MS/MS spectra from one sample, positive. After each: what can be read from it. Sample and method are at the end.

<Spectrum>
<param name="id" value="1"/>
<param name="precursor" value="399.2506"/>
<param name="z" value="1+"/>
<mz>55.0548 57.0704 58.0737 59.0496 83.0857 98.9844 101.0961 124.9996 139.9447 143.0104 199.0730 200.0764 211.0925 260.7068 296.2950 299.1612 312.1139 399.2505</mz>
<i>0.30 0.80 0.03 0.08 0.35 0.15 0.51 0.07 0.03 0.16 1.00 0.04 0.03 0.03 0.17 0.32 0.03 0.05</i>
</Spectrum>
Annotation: [M+H]+ of C18H39O7P: Tri(butoxyethyl)phosphate, CCCCOCCOP(=O)(OCCOCCCC)OCCOCCCC, or an isomer much like it. Class: Organic phosphoric acids and derivatives. RT = 154 s.
Peak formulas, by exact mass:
399.2505: precursor
299.1612: C12H28O6P+
199.0730: C6H16O5P+
143.0104: C2H8O5P+
124.9996: C2H6O4P+
101.0961: C6H13O+
98.9844: H4O4P+
83.0857: C6H11+
59.0496: C3H7O+
57.0704: C4H9+
55.0548: C4H7+
Chance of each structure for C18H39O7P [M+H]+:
Tri(butoxyethyl)phosphate, CCCCOCCOP(=O)(OCCOCCCC)OCCOCCCC 0.48
other 0.52

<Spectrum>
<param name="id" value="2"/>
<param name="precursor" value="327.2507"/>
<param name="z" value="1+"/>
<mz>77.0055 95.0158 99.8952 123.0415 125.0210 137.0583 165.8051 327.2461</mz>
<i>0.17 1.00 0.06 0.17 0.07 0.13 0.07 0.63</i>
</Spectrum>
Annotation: No annotation. RT = 158 s

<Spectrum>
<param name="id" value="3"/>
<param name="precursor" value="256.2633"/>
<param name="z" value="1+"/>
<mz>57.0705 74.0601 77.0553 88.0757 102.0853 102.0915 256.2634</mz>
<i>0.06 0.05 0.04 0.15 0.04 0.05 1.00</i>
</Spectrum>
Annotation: Likely formula C16H33NO ([M+H]+, ion C16H34NO+). RT = 165 s.
Peak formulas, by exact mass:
256.2634: precursor
102.0915: C5H12NO+
88.0757: C4H10NO+
74.0601: C3H8NO+
57.0705: C4H9+
Chance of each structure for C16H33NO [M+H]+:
Palmitamide, CCCCCCCCCCCCCCCC(N)=O 0.42
4-Dodecylmorpholine, CCCCCCCCCCCCN1CCOCC1 0.04
other 0.54

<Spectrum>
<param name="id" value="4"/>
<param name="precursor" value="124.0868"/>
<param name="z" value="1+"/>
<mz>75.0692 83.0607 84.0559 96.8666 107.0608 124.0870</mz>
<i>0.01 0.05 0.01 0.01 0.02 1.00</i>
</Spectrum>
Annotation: Ion formula C6H10N3+; adduct and structure open. RT = 338 s.
Peak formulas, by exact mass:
124.0870: precursor
107.0608: C6H7N2+ (NH3 lost)
84.0559: C3H6N3+ (C3H4 lost)
83.0607: C4H7N2+ (C2H3N lost)

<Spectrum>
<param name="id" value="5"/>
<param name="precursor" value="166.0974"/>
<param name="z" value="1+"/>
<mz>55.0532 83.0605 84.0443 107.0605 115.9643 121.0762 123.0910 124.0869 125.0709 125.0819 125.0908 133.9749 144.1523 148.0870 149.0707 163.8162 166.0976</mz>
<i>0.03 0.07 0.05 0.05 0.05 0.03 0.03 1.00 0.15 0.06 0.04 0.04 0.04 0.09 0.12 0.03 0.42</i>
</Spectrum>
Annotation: Ion formula C8H12N3O+; adduct and structure open. RT = 346 s.
Peak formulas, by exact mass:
166.0976: precursor
149.0707: C8H9N2O+ (NH3 lost)
148.0870: C8H10N3+ (H2O lost)
125.0709: C6H9N2O+ (C2H3N lost)
124.0869: C6H10N3+ (C2H2O lost)
107.0605: C6H7N2+ (C2H5NO lost)
84.0443: C4H6NO+ (C4H6N2 lost)
83.0605: C4H7N2+ (C4H5NO lost)

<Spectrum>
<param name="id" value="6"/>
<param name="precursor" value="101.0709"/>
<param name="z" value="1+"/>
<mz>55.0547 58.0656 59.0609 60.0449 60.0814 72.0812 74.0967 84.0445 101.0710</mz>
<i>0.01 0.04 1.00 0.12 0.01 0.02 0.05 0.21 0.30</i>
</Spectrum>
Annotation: Likely formula C4H8N2O ([M+H]+, ion C4H9N2O+). Class: Carboxylic acids and derivatives. RT = 347 s.
Peak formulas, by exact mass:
101.0710: precursor
84.0445: C4H6NO+ (NH3 lost)
60.0449: C2H6NO+ (C2H3N lost)
59.0609: C2H7N2+ (C2H2O lost)
Chance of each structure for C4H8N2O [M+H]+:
N-(1-aminoethylidene)acetamide, CC(=O)N=C(C)N 0.17
N-(methyliminomethyl)acetamide, CN=CNC(C)=O 0.05
other 0.78

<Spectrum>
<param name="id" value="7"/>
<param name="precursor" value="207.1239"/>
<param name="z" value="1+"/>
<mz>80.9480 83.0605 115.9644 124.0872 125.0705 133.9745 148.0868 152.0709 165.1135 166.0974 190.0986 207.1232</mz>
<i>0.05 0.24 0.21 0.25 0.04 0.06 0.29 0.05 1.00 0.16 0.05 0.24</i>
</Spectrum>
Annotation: Ion formula C10H15N4O+; adduct and structure open. RT = 348 s.
Peak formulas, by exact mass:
207.1232: precursor
166.0974: C8H12N3O+ (C2H3N lost)
165.1135: C8H13N4+ (C2H2O lost)
148.0868: C8H10N3+ (C2H5NO lost)
124.0872: C6H10N3+ (C4H5NO lost)
83.0605: C4H7N2+

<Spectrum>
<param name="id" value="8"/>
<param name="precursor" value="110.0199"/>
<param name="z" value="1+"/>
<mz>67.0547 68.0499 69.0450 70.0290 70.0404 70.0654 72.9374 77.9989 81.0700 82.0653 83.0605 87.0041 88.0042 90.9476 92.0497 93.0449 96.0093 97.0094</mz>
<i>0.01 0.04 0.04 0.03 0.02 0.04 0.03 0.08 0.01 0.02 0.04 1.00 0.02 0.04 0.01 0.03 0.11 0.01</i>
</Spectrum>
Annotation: Not annotated. RT = 349 s

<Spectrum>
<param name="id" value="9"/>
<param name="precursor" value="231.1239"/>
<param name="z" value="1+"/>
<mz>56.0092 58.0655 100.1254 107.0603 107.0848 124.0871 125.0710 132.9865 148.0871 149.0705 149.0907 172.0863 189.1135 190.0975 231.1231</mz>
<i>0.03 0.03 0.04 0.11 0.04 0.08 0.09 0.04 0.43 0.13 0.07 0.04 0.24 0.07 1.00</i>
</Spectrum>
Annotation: Likely formula C12H14N4O ([M+H]+, ion C12H15N4O+). RT = 349 s.
Peak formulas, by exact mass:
231.1231: precursor
190.0975: C10H12N3O+ (C2H3N lost)
189.1135: C10H13N4+ (C2H2O lost)
172.0863: C10H10N3+ (C2H5NO lost)
149.0705: C8H9N2O+ (C4H6N2 lost)
148.0871: C8H10N3+ (C4H5NO lost)
125.0710: C6H9N2O+
124.0871: C6H10N3+
107.0848: C8H11+
107.0603: C6H7N2+
58.0655: C3H8N+

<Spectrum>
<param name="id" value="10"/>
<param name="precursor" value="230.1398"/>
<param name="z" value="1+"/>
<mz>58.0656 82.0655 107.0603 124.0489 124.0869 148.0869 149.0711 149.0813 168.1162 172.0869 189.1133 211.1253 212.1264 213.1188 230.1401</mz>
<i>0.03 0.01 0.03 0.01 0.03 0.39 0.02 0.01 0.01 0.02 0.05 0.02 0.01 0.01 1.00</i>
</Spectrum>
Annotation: Likely formula C12H15N5 ([M+H]+, ion C12H16N5+). Class: Diazines. RT = 350 s.
Peak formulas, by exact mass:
230.1401: precursor
189.1133: C10H13N4+ (C2H3N lost)
148.0869: C8H10N3+ (C4H6N2 lost)
124.0869: C6H10N3+
107.0603: C6H7N2+
58.0656: C3H8N+
Chance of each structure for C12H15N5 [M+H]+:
Cc1cc(Nc2nc(C)cc(C)n2)nc(C)n1 (in silico) 0.06
Cc1cc(C)nc(Nc2nc(C)cc(C)n2)n1 0.05
Cc1cc(Nc2cc(C)nc(C)n2)nc(C)n1 0.04
other 0.85

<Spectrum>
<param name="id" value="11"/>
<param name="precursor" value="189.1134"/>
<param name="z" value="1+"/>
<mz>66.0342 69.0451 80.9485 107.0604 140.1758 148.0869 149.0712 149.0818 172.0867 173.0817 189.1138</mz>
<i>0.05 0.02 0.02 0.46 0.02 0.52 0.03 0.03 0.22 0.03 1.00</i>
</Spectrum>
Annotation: Ion formula C10H13N4+; adduct and structure open. Possibly formed in the source. RT = 351 s.
Peak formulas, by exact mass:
189.1138: precursor
173.0817: C9H9N4+ (CH4 lost)
172.0867: C10H10N3+ (NH3 lost)
149.0818: C7H9N4+ (C3H4 lost)
148.0869: C8H10N3+ (C2H3N lost)
107.0604: C6H7N2+ (C4H6N2 lost)
69.0451: C3H5N2+
66.0342: C4H4N+

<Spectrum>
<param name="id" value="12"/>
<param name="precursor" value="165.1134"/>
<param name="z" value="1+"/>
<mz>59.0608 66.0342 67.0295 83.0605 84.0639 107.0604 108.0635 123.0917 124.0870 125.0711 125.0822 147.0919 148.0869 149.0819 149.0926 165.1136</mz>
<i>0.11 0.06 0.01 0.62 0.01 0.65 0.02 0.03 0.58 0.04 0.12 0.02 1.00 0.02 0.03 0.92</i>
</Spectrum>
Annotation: Ion formula C8H13N4+; adduct and structure open. RT = 352 s.
Peak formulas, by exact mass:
165.1136: precursor
148.0869: C8H10N3+ (NH3 lost)
125.0822: C5H9N4+ (C3H4 lost)
124.0870: C6H10N3+ (C2H3N lost)
107.0604: C6H7N2+ (C2H6N2 lost)
83.0605: C4H7N2+ (C4H6N2 lost)
66.0342: C4H4N+ (C4H9N3 lost)
59.0608: C2H7N2+

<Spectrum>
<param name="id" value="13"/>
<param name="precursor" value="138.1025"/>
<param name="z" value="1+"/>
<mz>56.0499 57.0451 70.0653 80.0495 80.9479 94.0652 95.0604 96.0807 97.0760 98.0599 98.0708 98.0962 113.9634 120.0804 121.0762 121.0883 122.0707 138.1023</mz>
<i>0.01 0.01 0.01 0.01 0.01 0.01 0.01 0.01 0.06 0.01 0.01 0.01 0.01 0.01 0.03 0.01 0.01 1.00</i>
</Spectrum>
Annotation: Ion formula C7H12N3+; adduct and structure open. RT = 352 s.
Peak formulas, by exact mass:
138.1023: precursor
122.0707: C6H8N3+ (CH4 lost)
121.0762: C7H9N2+ (NH3 lost)
98.0962: C6H12N+ (CN2 lost)
98.0708: C4H8N3+ (C3H4 lost)
97.0760: C5H9N2+ (C2H3N lost)
96.0807: C6H10N+ (CH2N2 lost)
95.0604: C5H7N2+ (C2H5N lost)
94.0652: C6H8N+ (CH4N2 lost)
80.0495: C5H6N+ (C2H6N2 lost)
70.0653: C4H8N+ (C3H4N2 lost)
57.0451: C2H5N2+ (C5H7N lost)
56.0499: C3H6N+ (C4H6N2 lost)

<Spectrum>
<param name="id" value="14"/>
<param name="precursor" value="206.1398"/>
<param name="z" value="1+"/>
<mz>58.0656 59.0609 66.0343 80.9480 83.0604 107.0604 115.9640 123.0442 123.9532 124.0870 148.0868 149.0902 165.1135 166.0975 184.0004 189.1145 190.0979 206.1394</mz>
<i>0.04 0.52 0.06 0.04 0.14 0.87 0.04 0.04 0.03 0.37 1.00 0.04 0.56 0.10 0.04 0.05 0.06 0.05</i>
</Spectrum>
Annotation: Ion formula C10H16N5+; adduct and structure open. RT = 355 s.
Peak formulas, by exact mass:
206.1394: precursor
189.1145: C10H13N4+ (NH3 lost)
165.1135: C8H13N4+ (C2H3N lost)
148.0868: C8H10N3+ (C2H6N2 lost)
124.0870: C6H10N3+ (C4H6N2 lost)
107.0604: C6H7N2+ (C4H9N3 lost)
83.0604: C4H7N2+
66.0343: C4H4N+
59.0609: C2H7N2+
58.0656: C3H8N+

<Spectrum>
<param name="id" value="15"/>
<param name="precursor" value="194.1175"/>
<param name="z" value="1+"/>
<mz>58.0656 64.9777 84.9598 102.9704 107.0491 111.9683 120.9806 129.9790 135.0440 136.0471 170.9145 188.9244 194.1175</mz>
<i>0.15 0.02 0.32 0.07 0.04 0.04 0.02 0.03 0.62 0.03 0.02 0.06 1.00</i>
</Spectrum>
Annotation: Ion formula C11H16NO2+; adduct and structure open. RT = 379 s.
Peak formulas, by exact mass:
194.1175: precursor
135.0440: C8H7O2+ (C3H9N lost)
107.0491: C7H7O+ (C4H9NO lost)
58.0656: C3H8N+
Chance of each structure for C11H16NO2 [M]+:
(4-carboxyphenyl)methyl-trimethylazanium, C[N+](C)(C)Cc1ccc(C(=O)O)cc1 0.33
(3-carboxyphenyl)methyl-trimethylazanium, C[N+](C)(C)Cc1cccc(C(=O)O)c1 0.05
other 0.62

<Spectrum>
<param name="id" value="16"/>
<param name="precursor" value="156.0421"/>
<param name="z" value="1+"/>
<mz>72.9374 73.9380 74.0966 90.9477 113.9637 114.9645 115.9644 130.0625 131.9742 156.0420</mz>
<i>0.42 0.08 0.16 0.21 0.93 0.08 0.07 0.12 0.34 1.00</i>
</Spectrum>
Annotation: No confident match or formula. RT = 503 s

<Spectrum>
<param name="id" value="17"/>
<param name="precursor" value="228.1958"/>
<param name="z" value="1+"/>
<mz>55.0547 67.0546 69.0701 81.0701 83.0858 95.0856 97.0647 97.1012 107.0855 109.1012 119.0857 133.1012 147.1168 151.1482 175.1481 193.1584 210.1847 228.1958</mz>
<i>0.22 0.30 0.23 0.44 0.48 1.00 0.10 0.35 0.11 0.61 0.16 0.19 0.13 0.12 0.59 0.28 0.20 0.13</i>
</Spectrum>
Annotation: Ion formula C13H26NO2+; adduct and structure open. Class: Fatty Acyls. RT = 619 s.
Peak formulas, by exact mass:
228.1958: precursor
210.1847: C13H24NO+ (H2O lost)
193.1584: C13H21O+ (H2O + NH3 lost)
175.1481: C13H19+ (2 H2O + NH3 lost)
151.1482: C11H19+ (C2H7NO2 lost)
147.1168: C11H15+ (C2H11NO2 lost)
133.1012: C10H13+ (C3H13NO2 lost)
119.0857: C9H11+
109.1012: C8H13+
107.0855: C8H11+
97.1012: C7H13+
97.0647: C6H9O+
95.0856: C7H11+
83.0858: C6H11+
81.0701: C6H9+
69.0701: C5H9+
67.0546: C5H7+
55.0547: C4H7+

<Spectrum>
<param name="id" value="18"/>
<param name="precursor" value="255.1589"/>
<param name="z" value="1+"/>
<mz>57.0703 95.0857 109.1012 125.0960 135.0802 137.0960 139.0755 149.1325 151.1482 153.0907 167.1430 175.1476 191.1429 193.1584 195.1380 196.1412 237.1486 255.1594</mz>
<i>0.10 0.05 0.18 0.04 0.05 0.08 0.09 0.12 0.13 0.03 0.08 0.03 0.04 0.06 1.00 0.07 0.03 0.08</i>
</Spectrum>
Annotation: Ion formula C14H23O4+; adduct and structure open. RT = 619 s.
Peak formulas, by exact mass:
255.1594: precursor
195.1380: C12H19O2+ (C2H4O2 lost)
193.1584: C13H21O+ (CH2O3 lost)
191.1429: C13H19O+ (CH2O2 + H2O lost)
167.1430: C11H19O+ (C3H4O3 lost)
151.1482: C11H19+
149.1325: C11H17+
139.0755: C8H11O2+
137.0960: C9H13O+
135.0802: C9H11O+
125.0960: C8H13O+
109.1012: C8H13+
95.0857: C7H11+
57.0703: C4H9+

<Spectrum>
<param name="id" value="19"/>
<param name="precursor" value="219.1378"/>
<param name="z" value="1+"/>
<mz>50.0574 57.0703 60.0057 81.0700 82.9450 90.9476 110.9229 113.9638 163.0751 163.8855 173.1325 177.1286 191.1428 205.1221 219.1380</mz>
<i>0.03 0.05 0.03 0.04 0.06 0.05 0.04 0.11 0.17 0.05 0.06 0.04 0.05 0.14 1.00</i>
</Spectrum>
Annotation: Ion formula C14H19O2+; adduct and structure open. RT = 622 s.
Peak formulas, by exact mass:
219.1380: precursor
205.1221: C13H17O2+ (CH2 lost)
191.1428: C13H19O+ (CO lost)
173.1325: C13H17+ (CH2O2 lost)
163.0751: C10H11O2+ (C4H8 lost)
81.0700: C6H9+
57.0703: C4H9+

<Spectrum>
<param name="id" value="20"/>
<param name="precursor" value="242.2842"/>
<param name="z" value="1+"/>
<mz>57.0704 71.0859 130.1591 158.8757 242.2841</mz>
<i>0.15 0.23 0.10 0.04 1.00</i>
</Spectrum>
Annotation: Ion formula C16H36N+; adduct and structure open. Class: Organonitrogen compounds. RT = 625 s.
Peak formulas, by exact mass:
242.2841: precursor
130.1591: C8H20N+
71.0859: C5H11+
57.0704: C4H9+

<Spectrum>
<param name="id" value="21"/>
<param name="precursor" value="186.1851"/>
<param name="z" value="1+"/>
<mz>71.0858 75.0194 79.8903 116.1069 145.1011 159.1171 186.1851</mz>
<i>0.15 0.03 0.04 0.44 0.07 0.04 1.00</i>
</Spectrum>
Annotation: Likely formula C11H23NO ([M+H]+, ion C11H24NO+). RT = 628 s.
Peak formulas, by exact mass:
186.1851: precursor
116.1069: C6H14NO+ (C5H10 lost)
71.0858: C5H11+
Chance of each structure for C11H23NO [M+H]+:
CCC(C)CNC(=O)C(C)C(C)C (in silico) 0.15
3-methyl-N-(2-methylbutyl)pentanamide, CCC(C)CNC(=O)CC(C)CC 0.06
N-[(2S)-2-methylbutyl]hexanamide, CCCCCC(=O)NCC(C)CC 0.04
other 0.75

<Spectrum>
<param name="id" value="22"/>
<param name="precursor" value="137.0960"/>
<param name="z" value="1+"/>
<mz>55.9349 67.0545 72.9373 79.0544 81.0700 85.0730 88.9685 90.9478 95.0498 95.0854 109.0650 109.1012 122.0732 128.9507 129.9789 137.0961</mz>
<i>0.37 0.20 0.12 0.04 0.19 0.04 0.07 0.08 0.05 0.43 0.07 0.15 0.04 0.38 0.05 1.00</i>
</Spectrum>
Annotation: Ion formula C9H13O+; adduct and structure open. RT = 635 s.
Peak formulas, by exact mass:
137.0961: precursor
109.1012: C8H13+ (CO lost)
109.0650: C7H9O+ (C2H4 lost)
95.0854: C7H11+ (C2H2O lost)
95.0498: C6H7O+ (C3H6 lost)
81.0700: C6H9+ (C3H4O lost)
79.0544: C6H7+ (C3H6O lost)
67.0545: C5H7+ (C4H6O lost)

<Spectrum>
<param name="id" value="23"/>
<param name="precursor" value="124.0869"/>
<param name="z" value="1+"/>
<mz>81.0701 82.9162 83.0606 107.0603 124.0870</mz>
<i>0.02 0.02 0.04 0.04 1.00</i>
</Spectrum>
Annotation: Ion formula C6H10N3+; adduct and structure open. RT = 727 s.
Peak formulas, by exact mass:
124.0870: precursor
107.0603: C6H7N2+ (NH3 lost)
83.0606: C4H7N2+ (C2H3N lost)

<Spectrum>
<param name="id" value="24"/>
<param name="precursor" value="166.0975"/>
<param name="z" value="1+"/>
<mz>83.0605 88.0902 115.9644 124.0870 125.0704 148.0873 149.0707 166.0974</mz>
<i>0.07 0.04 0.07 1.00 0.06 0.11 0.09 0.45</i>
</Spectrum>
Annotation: Ion formula C8H12N3O+; adduct and structure open. Class: Organonitrogen compounds. RT = 825 s.
Peak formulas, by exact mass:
166.0974: precursor
149.0707: C8H9N2O+ (NH3 lost)
148.0873: C8H10N3+ (H2O lost)
125.0704: C6H9N2O+ (C2H3N lost)
124.0870: C6H10N3+ (C2H2O lost)
83.0605: C4H7N2+ (C4H5NO lost)

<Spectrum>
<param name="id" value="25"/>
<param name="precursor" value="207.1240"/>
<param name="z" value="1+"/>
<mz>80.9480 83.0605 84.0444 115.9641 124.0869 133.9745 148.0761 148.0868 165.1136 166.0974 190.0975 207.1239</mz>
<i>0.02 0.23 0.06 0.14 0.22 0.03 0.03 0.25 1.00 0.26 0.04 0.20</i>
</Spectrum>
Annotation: Ion formula C10H15N4O+; adduct and structure open. RT = 828 s.
Peak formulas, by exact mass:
207.1239: precursor
166.0974: C8H12N3O+ (C2H3N lost)
165.1136: C8H13N4+ (C2H2O lost)
148.0868: C8H10N3+ (C2H5NO lost)
124.0869: C6H10N3+ (C4H5NO lost)
84.0444: C4H6NO+
83.0605: C4H7N2+

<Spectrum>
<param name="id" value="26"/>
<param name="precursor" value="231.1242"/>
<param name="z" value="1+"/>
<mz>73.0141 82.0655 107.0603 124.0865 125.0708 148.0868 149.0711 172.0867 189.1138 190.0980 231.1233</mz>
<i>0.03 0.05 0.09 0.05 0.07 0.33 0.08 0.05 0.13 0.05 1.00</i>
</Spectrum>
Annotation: Likely formula C12H14N4O ([M+H]+, ion C12H15N4O+). RT = 829 s.
Peak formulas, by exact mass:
231.1233: precursor
190.0980: C10H12N3O+ (C2H3N lost)
189.1138: C10H13N4+ (C2H2O lost)
172.0867: C10H10N3+ (C2H5NO lost)
149.0711: C8H9N2O+ (C4H6N2 lost)
148.0868: C8H10N3+ (C4H5NO lost)
125.0708: C6H9N2O+
124.0865: C6H10N3+
107.0603: C6H7N2+
82.0655: C5H8N+

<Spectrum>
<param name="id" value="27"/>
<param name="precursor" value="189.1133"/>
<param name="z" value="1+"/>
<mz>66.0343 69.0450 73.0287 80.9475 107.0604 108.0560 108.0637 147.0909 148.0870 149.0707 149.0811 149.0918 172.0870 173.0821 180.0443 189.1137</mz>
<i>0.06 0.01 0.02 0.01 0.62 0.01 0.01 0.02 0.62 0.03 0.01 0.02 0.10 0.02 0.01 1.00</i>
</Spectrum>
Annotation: Ion formula C10H13N4+; adduct and structure open. RT = 832 s.
Peak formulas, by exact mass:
189.1137: precursor
172.0870: C10H10N3+ (NH3 lost)
148.0870: C8H10N3+ (C2H3N lost)
107.0604: C6H7N2+ (C4H6N2 lost)
66.0343: C4H4N+

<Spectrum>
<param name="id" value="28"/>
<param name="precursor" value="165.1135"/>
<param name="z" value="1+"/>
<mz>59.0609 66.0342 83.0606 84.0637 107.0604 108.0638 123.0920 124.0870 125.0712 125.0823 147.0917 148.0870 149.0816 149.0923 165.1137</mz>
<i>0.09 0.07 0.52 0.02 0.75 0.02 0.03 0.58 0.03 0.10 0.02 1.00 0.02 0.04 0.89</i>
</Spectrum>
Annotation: Ion formula C8H13N4+; adduct and structure open. RT = 832 s.
Peak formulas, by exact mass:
165.1137: precursor
148.0870: C8H10N3+ (NH3 lost)
125.0823: C5H9N4+ (C3H4 lost)
124.0870: C6H10N3+ (C2H3N lost)
107.0604: C6H7N2+ (C2H6N2 lost)
83.0606: C4H7N2+ (C4H6N2 lost)
66.0342: C4H4N+ (C4H9N3 lost)
59.0609: C2H7N2+

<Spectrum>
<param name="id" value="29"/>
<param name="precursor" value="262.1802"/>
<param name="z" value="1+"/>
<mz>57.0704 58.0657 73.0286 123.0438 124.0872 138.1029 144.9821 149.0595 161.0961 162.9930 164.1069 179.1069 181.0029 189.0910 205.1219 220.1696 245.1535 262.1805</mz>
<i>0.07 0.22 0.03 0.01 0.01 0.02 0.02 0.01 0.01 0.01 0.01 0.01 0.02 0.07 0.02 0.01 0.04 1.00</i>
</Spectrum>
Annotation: Ion formula C16H24NO2+; adduct and structure open. RT = 832 s.
Peak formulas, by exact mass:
262.1805: precursor
245.1535: C16H21O2+ (NH3 lost)
220.1696: C14H22NO+ (C2H2O lost)
205.1219: C13H17O2+ (C3H7N lost)
189.0910: C12H13O2+ (C4H11N lost)
179.1069: C11H15O2+ (C5H9N lost)
164.1069: C10H14NO+ (C6H10O lost)
161.0961: C11H13O+
149.0595: C9H9O2+
123.0438: C7H7O2+
73.0286: C3H5O2+
58.0657: C3H8N+
57.0704: C4H9+

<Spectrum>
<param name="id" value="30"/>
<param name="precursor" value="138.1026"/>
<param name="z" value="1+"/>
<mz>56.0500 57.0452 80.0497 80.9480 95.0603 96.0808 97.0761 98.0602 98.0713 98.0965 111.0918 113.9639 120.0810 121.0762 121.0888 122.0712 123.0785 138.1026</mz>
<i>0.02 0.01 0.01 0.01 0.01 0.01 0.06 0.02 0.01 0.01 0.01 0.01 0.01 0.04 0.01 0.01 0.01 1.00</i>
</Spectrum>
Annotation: Ion formula C7H12N3+; adduct and structure open. RT = 833 s.
Peak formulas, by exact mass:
138.1026: precursor
122.0712: C6H8N3+ (CH4 lost)
121.0762: C7H9N2+ (NH3 lost)
111.0918: C6H11N2+ (HCN lost)
98.0965: C6H12N+ (CN2 lost)
98.0713: C4H8N3+ (C3H4 lost)
97.0761: C5H9N2+ (C2H3N lost)
96.0808: C6H10N+ (CH2N2 lost)
95.0603: C5H7N2+ (C2H5N lost)
80.0497: C5H6N+ (C2H6N2 lost)
57.0452: C2H5N2+ (C5H7N lost)
56.0500: C3H6N+ (C4H6N2 lost)

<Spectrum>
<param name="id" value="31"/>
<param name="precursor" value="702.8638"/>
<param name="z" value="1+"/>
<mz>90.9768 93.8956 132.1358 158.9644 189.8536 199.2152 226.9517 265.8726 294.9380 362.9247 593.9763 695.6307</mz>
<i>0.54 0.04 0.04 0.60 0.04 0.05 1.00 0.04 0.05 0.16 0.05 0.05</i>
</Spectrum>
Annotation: No confident match or formula. RT = 835 s

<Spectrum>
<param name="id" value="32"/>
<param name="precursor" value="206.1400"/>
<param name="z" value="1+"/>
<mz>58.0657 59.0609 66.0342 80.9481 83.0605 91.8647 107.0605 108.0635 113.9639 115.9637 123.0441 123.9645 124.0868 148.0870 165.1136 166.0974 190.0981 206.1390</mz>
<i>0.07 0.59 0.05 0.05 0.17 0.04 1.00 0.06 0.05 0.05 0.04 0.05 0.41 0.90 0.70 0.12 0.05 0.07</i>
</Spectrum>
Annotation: Ion formula C10H16N5+; adduct and structure open. RT = 835 s.
Peak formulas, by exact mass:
206.1390: precursor
165.1136: C8H13N4+ (C2H3N lost)
148.0870: C8H10N3+ (C2H6N2 lost)
124.0868: C6H10N3+ (C4H6N2 lost)
107.0605: C6H7N2+ (C4H9N3 lost)
83.0605: C4H7N2+
66.0342: C4H4N+
59.0609: C2H7N2+
58.0657: C3H8N+

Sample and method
Acquired on: Q Exactive
Method: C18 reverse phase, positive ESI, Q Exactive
Run type: blank
Dataset: SD Zoo - Rhino fecal samples 2019
Keywords: Rhino, fecal
Repository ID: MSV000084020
